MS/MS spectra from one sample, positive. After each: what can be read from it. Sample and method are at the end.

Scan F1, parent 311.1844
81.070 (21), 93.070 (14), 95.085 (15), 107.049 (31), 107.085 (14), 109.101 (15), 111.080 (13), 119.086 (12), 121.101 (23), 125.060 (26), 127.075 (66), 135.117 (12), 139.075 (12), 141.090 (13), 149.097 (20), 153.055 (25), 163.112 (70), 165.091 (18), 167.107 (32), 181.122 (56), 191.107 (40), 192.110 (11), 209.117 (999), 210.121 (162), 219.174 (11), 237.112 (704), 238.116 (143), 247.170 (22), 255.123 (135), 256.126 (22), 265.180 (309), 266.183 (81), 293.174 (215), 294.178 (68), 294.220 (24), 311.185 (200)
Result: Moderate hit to pranolium, C(O)(COc1cccc2ccccc12)C[N+](C)(C)C(C)C; C18H26NO2 as [M+Na]+. The formula is firmer than the structure. Compound class: Benzenoids > Naphthalenes. tR 8.5 min.
Peak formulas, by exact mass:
- 107.049 C7H7O+
- 125.060 C7H9O2+ loss of C11H17NNa
- 141.090 C8H13O2+ loss of C10H13NNa
- 163.112 C11H15O+ loss of C7H11NNaO
- 181.122 C11H17O2+ loss of C7H9NNa
- 191.107 C12H15O2+ loss of C6H11NNa
- 311.185 C18H26NNaO2+ (precursor)

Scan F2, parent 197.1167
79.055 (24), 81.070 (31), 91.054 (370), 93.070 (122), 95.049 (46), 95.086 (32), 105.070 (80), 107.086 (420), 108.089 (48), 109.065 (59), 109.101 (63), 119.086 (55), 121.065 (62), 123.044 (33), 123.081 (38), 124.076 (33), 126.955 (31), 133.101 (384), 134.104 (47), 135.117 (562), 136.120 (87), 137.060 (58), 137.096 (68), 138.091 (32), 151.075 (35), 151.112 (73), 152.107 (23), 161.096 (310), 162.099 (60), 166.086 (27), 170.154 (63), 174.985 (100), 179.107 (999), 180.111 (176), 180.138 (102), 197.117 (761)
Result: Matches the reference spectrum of Loliolide. Formula C11H16O3, ion [M+H]+, structure CC1(C)CC(O)CC2(C)OC(=O)C=C12. tR 4.6 min.
Peak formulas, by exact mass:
- 79.055 C6H7+ loss of C5H10O3
- 81.070 C6H9+ loss of C5H8O3
- 91.054 C7H7+ loss of C4H10O3
- 93.070 C7H9+ loss of C4H8O3
- 95.049 C6H7O+ loss of C5H10O2
- 95.086 C7H11+ loss of C4H6O3
- 105.070 C8H9+ loss of C3H8O3
- 107.086 C8H11+ loss of C3H6O3
- 109.065 C7H9O+ loss of C4H8O2
- 109.101 C8H13+ loss of C3H4O3
- 119.086 C9H11+ loss of C2H6O3
- 121.065 C8H9O+ loss of C3H8O2
- 123.044 C7H7O2+ loss of C4H10O
- 123.081 C8H11O+ loss of C3H6O2
- 133.101 C10H13+ loss of CH2O2 + H2O
- 135.117 C10H15+ loss of CH2O3
- 137.060 C8H9O2+ loss of C3H8O
- 137.096 C9H13O+ loss of C2H4O2
- 151.075 C9H11O2+ loss of C2H6O
- 151.112 C10H15O+ loss of CH2O2
- 161.096 C11H13O+ loss of 2 H2O
- 179.107 C11H15O2+ loss of H2O
- 197.117 C11H17O3+ (precursor)

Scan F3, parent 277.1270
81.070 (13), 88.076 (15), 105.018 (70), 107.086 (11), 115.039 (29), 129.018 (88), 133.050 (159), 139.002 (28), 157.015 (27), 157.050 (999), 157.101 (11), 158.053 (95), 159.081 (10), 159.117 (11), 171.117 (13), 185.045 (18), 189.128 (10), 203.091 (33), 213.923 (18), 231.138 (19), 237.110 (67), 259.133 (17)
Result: Triethyl citrate, C12H20O7, [M+H]+, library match (level 2). SMILES CCOC(=O)CC(O)(CC(=O)OCC)C(=O)OCC. Belongs to Organic acids and derivatives > Carboxylic acids and derivatives. tR 6.9 min.
Peak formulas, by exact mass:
- 105.018 C3H5O4+ loss of C9H16O3
- 115.039 C5H7O3+ loss of C7H14O4
- 129.018 C5H5O4+ loss of C7H16O3
- 133.050 C5H9O4+ loss of C7H12O3
- 157.050 C7H9O4+ loss of C5H12O3
- 203.091 C9H15O5+ loss of C3H6O2

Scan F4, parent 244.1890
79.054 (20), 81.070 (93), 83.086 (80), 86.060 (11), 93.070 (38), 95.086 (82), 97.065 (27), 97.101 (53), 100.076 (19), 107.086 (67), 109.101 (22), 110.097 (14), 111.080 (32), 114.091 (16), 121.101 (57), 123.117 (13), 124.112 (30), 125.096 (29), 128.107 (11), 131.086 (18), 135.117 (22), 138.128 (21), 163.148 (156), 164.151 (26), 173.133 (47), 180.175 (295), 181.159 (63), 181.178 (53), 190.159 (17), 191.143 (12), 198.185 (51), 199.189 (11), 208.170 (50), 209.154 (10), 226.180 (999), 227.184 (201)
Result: Putatively N-Undecanoylglycine (C13H25NO3, [M+H]+): CCCCCCCCCCC(=O)NCC(=O)O Chain, branch and double-bond positions are not determined. tR 7.4 min.
Peak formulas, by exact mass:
- 81.070 C6H9+ loss of C7H17NO3
- 83.086 C6H11+ loss of C7H15NO3
- 95.086 C7H11+ loss of C6H15NO3
- 97.101 C7H13+ loss of C6H13NO3
- 107.086 C8H11+ loss of C5H15NO3
- 111.080 C7H11O+ loss of C6H15NO2
- 121.101 C9H13+ loss of C4H13NO3
- 163.148 C12H19+ loss of CH7NO3
- 173.133 C13H17+ loss of H9NO3
- 180.175 C12H22N+ loss of CH2O2 + H2O
- 181.159 C12H21O+ loss of CH5NO2
- 198.185 C12H24NO+ loss of CH2O2
- 226.180 C13H24NO2+ loss of H2O

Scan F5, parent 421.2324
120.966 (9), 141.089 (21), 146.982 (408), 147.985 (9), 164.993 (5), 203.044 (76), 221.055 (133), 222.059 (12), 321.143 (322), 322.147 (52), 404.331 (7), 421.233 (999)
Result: [M+Na]+, C18H39O7P, CCCCOCCOP(=O)(OCCOCCCC)OCCOCCCC, Tri(butoxyethyl)phosphate [level 2]. tR 10.4 min.
Peak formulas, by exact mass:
- 141.089 C6H14NaO2+
- 146.982 C2H5NaO4P+
- 203.044 C6H13NaO4P+
- 221.055 C6H15NaO5P+
- 321.143 C12H27NaO6P+ loss of C6H12O
- 421.233 C18H39NaO7P+ (precursor)

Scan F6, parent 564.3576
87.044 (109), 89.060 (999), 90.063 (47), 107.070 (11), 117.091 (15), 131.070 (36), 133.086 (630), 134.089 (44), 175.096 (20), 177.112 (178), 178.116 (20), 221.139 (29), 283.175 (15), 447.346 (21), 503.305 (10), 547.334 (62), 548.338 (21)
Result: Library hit: dodecaethylene glycol; C24H50O13; [M+NH4]+; OCCOCCOCCOCCOCCOCCOCCOCCOCCOCCOCCOCCO. tR 4.4 min.
Peak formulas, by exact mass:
- 87.044 C4H7O2+
- 89.060 C4H9O2+
- 117.091 C6H13O2+
- 131.070 C6H11O3+
- 133.086 C6H13O3+
- 175.096 C8H15O4+
- 177.112 C8H17O4+
- 221.139 C10H21O5+
- 503.305 C22H47O12+ loss of C2H7NO
- 547.334 C24H51O13+ loss of NH3

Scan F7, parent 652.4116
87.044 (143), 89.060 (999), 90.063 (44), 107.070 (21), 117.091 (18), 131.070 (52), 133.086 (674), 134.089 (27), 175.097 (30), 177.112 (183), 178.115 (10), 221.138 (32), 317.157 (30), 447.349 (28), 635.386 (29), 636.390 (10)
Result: [M+NH4]+ of C28H58O15. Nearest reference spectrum HO-PEG14-OH, OCCOCCOCCOCCOCCOCCOCCOCCOCCOCCOCCOCCOCCOCCO; the fit is partial, so an isomer is as likely. tR 4.8 min.
Peak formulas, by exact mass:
- 87.044 C4H7O2+
- 89.060 C4H9O2+
- 117.091 C6H13O2+
- 131.070 C6H11O3+
- 133.086 C6H13O3+
- 175.097 C8H15O4+
- 177.112 C8H17O4+
- 221.138 C10H21O5+
- 635.386 C28H59O15+ loss of NH3

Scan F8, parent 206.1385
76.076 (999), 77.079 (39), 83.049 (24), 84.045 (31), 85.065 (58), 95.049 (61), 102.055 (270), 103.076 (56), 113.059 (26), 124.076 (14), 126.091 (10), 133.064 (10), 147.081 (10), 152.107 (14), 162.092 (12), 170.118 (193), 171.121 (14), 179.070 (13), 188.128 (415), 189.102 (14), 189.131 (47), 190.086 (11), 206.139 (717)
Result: C9H19NO4, seen as [M+H]+. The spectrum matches Dexpanthenol, CC(C)(CO)C(O)C(=O)NCCCO (MSI level 2). Belongs to Fatty Acyls. tR 1.8 min.
Peak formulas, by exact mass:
- 76.076 C3H10NO+ loss of C6H10O3
- 84.045 C4H6NO+ loss of C5H14O3
- 85.065 C5H9O+ loss of C4H11NO3
- 95.049 C6H7O+ loss of C3H13NO3
- 102.055 C4H8NO2+ loss of C5H12O2
- 103.076 C5H11O2+ loss of C4H9NO2
- 113.059 C6H9O2+ loss of C3H11NO2
- 124.076 C7H10NO+ loss of C2H10O3
- 152.107 C9H14NO+ loss of 3 H2O
- 170.118 C9H16NO2+ loss of 2 H2O
- 188.128 C9H18NO3+ loss of H2O
- 206.139 C9H20NO4+ (precursor)

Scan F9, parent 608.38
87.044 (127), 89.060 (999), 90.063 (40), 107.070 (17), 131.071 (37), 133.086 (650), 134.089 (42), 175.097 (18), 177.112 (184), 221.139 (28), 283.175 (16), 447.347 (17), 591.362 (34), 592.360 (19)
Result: Level 3: C26H54O14 | [M+NH4]+ | HO-PEG13-OH or isomer | C(COCCOCCOCCOCCO)OCCOCCOCCOCCOCCOCCOCCOCCO. tR 4.6 min.
Peak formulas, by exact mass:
- 87.044 C4H7O2+
- 89.060 C4H9O2+
- 133.086 C6H13O3+
- 177.112 C8H17O4+
- 221.139 C10H21O5+

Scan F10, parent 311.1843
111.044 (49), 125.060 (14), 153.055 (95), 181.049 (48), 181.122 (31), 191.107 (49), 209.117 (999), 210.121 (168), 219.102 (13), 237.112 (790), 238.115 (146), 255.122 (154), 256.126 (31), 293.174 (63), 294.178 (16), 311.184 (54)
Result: C18H26NO2, seen as [M+Na]+. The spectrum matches pranolium, CC(C)[N+](C)(C)CC(O)COc1cccc2ccccc12 (MSI level 2). tR 9.2 min.
Peak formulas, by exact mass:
- 111.044 C6H7O2+
- 125.060 C7H9O2+ loss of C11H17NNa
- 181.122 C11H17O2+ loss of C7H9NNa
- 191.107 C12H15O2+ loss of C6H11NNa
- 311.184 C18H26NNaO2+ (precursor)

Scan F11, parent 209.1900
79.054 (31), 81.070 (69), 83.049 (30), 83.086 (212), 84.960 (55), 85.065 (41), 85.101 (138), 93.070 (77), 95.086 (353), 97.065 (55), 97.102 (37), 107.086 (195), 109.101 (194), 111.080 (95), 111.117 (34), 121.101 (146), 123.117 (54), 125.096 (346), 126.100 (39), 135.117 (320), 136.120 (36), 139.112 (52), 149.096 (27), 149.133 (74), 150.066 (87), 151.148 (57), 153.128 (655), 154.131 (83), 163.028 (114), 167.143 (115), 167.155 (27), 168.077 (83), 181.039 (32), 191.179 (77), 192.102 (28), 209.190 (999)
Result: Neutral formula C14H26O2 ([M+H-H2O]+); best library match 2,4,7,9-Tetramethyl-5-decyne-4,7-diol, SMILES CC(C)CC(C)(O)C#CC(C)(O)CC(C)C. tR 9.5 min.
Peak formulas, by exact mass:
- 81.070 C6H9+ loss of C8H16O
- 83.049 C5H7O+ loss of C9H18
- 83.086 C6H11+ loss of C8H14O
- 85.065 C5H9O+ loss of C9H16
- 85.101 C6H13+ loss of C8H12O
- 93.070 C7H9+ loss of C7H16O
- 95.086 C7H11+ loss of C7H14O
- 97.065 C6H9O+ loss of C8H16
- 97.102 C7H13+ loss of C7H12O
- 107.086 C8H11+ loss of C6H14O
- 109.101 C8H13+ loss of C6H12O
- 111.080 C7H11O+ loss of C7H14
- 111.117 C8H15+ loss of C6H10O
- 121.101 C9H13+ loss of C5H12O
- 123.117 C9H15+ loss of C5H10O
- 125.096 C8H13O+ loss of C6H12
- 135.117 C10H15+ loss of C4H10O
- 139.112 C9H15O+ loss of C5H10
- 149.133 C11H17+ loss of C3H8O
- 151.148 C11H19+ loss of C3H6O
- 153.128 C10H17O+ loss of C4H8
- 167.143 C11H19O+ loss of C3H6
- 191.179 C14H23+ loss of H2O
- 209.190 C14H25O+ (precursor)

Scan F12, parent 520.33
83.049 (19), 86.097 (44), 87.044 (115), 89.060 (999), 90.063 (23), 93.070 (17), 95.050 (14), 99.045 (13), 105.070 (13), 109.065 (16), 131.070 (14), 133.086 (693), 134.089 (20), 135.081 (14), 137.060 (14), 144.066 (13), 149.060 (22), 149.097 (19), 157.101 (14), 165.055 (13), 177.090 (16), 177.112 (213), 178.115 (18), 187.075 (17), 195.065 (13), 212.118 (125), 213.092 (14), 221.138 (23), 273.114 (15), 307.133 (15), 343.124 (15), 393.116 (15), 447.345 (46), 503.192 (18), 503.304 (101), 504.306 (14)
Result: C22H46O12, [M+NH4]+: undecaethylene glycol or an isomer (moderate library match). C(O)COCCOCCOCCOCCOCCOCCOCCOCCOCCOCCO. Class: Organooxygen compounds. tR 4.1 min.
Peak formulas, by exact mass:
- 87.044 C4H7O2+
- 89.060 C4H9O2+
- 131.070 C6H11O3+
- 133.086 C6H13O3+
- 177.112 C8H17O4+
- 221.138 C10H21O5+
- 503.304 C22H47O12+ loss of NH3

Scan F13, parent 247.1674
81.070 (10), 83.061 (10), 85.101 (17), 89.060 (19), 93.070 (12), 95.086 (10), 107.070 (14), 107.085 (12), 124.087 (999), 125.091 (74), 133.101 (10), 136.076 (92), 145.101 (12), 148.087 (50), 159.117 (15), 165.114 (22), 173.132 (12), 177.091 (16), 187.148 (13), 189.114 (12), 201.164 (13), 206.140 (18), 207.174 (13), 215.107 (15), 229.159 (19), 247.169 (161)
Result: Level 2: C11H19NO4 | [M+NH4]+ | O=C(O)CCC(NC1CCCCC1)C(=O)O Ambiguous: CC(=O)OCC(NC1CCCCC1)C(=O)O fits too. tR 10.2 min.
Peak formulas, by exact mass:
- 189.114 C9H17O4+ loss of C2H6N2
- 206.140 C9H20NO4+ loss of C2H3N

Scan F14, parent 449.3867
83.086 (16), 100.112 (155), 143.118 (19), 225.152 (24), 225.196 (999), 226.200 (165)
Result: C13H24N2O, seen as [2M+H]+. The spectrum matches Dicyclohexylurea, O=C(NC1CCCCC1)NC1CCCCC1 (MSI level 2). (Organic acids and derivatives / Organic carbonic acids and derivatives). tR 8.5 min.
Peak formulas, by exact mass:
- 83.086 C6H11+
- 100.112 C6H14N+
- 143.118 C7H15N2O+
- 225.196 C13H25N2O+

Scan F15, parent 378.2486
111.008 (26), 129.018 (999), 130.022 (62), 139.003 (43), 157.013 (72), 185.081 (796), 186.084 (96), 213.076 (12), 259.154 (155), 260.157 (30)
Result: Level 2: Tributyl citrate | C18H32O7 | [M+NH4]+ | CCCCOC(=O)CC(O)(CC(=O)OCCCC)C(=O)OCCCC. Compound class: Organic acids and derivatives / Carboxylic acids and derivatives. tR 10.5 min.
Peak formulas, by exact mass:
- 111.008 C5H3O3+
- 129.018 C5H5O4+
- 157.013 C6H5O5+
- 185.081 C9H13O4+ loss of C9H23NO3
- 259.154 C13H23O5+ loss of C5H13NO2

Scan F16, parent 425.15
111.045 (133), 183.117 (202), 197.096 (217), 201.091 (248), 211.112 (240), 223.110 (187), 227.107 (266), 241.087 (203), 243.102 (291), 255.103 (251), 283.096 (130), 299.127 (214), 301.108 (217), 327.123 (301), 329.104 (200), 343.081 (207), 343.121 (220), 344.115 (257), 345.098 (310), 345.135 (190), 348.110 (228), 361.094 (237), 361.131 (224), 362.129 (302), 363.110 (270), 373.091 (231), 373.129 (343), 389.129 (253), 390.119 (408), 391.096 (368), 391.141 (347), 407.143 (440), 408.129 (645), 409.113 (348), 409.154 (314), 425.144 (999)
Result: Not annotated. tR 3.0 min.

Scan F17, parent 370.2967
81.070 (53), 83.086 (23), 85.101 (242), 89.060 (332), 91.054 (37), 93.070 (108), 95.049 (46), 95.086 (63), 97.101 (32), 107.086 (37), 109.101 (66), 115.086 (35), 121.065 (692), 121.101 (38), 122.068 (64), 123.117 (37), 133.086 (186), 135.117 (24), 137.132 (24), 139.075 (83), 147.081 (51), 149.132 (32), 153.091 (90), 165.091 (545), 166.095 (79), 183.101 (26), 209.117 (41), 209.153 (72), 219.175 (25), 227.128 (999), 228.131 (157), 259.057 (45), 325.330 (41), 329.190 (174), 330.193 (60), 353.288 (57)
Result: [M+NH4]+ of C21H36O4. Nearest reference: MG 18:3; the fit is partial. tR 10.7 min.
Peak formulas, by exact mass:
- 85.101 C6H13+
- 93.070 C7H9+
- 95.049 C6H7O+
- 121.065 C8H9O+
- 139.075 C8H11O2+
- 147.081 C10H11O+
- 165.091 C10H13O2+
- 183.101 C10H15O3+ loss of C11H25NO
- 227.128 C12H19O4+ loss of C9H21N

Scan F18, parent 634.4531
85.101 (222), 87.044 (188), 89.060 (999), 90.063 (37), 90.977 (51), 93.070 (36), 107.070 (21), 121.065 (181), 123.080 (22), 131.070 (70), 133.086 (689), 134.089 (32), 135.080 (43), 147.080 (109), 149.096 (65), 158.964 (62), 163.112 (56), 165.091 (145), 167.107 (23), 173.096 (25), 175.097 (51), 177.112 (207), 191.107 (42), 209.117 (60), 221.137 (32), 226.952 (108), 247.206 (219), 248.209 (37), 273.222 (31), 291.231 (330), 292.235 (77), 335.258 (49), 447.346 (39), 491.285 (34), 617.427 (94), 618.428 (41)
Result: C33H60O10, seen as [M+NH4]+. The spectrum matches Nonoxynol-9, O(CCO)CCOCCOCCOCCOCCOCCOCCOCCOc1ccc(CCCCCCCCC)cc1 (MSI level 2). Class: Phenol ethers. tR 10.6 min.
Peak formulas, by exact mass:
- 85.101 C6H13+
- 87.044 C4H7O2+
- 89.060 C4H9O2+
- 93.070 C7H9+
- 107.070 C4H11O3+
- 121.065 C8H9O+
- 131.070 C6H11O3+
- 133.086 C6H13O3+
- 135.080 C9H11O+
- 147.080 C10H11O+
- 149.096 C10H13O+
- 163.112 C11H15O+
- 165.091 C10H13O2+
- 175.097 C8H15O4+
- 177.112 C8H17O4+
- 191.107 C12H15O2+
- 209.117 C12H17O3+
- 221.137 C10H21O5+
- 247.206 C17H27O+
- 273.222 C19H29O+
- 291.231 C19H31O2+
- 335.258 C21H35O3+
- 491.285 C24H43O10+ loss of C9H21N
- 617.427 C33H61O10+ loss of NH3

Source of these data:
Source given for the study: environmental samples
MS platform: Q Exactive
Preparation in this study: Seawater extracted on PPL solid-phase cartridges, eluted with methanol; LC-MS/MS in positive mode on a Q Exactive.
Extract: PPL solid-phase extraction
Material: seawater dissolved organic matter
Method: positive mode
Title: Marine DOM Hawaii K-Bay Survey
